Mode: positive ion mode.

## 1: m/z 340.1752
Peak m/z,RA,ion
88.0398,44,C3H6NO2+
153.0548,29,C8H9O3+
169.0496,28,C8H9O4+
183.0654,31,C9H11O4+
203.1067,25,C13H15O2+
208.1187,100,C8H18NO5+
213.0753,42,C10H13O5+
248.0913,18,
250.1294,69,C10H20NO6+ (C7H6 lost)
280.1434,25,
305.1395,19,C17H21O5+ (H2O + NH3 lost)
308.1140,19,
322.1292,19,
323.1528,21,
Result: The ion is C17H26NO6+. Estimated probability 1.00. Eluted at 4.3 min.

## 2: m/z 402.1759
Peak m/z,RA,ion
261.1126,40,C15H17O4+
275.1282,33,C16H19O4+
289.1075,50,C16H17O5+
303.1232,54,C17H19O5+ (CH9NO4 lost)
307.1180,48,C16H19O6+ (C2H9NO3 lost)
321.0972,32,C16H17O7+ (C2H11NO2 lost)
321.1336,70,C17H21O6+ (CH7NO3 lost)
331.1181,36,C18H19O6+ (H9NO3 lost)
335.1129,45,C17H19O7+ (CH9NO2 lost)
339.1447,42,C17H23O7+ (CH5NO2 lost)
349.1285,76,C18H21O7+ (2 H2O + NH3 lost)
367.1011,39,
367.1393,100,C18H23O8+ (H2O + NH3 lost)
385.1514,48,C18H25O9+ (NH3 lost)
Result: Likely formula C18H24O9 ([M+NH4]+, ion C18H28NO9+). Estimated probability 0.99. Eluted at 4.3 min.

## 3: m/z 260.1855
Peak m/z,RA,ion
81.0705,4,C6H9+
85.0290,2,C4H5O2+
99.0445,35,C5H7O2+
107.0858,2,C8H11+
109.0651,3,C7H9O+
127.0754,3,C7H11O2+
169.0495,6,
201.1121,4,C10H17O4+ (C3H9N lost)
224.1644,3,C13H22NO2+ (2 H2O lost)
225.1123,2,
225.1476,3,
242.0807,3,
242.1747,7,C13H24NO3+ (H2O lost)
260.1863,100,C13H26NO4+ precursor
Result: The ion is C13H26NO4+. Estimated probability 0.99. Eluted at 4.3 min.

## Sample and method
Source given for the study: environmental samples
Instrument: Q Exactive
Preparation in this study: Seawater dissolved organic matter extracted by solid-phase extraction on PPL cartridges; analysed by LC-MS on a Q Exactive.
This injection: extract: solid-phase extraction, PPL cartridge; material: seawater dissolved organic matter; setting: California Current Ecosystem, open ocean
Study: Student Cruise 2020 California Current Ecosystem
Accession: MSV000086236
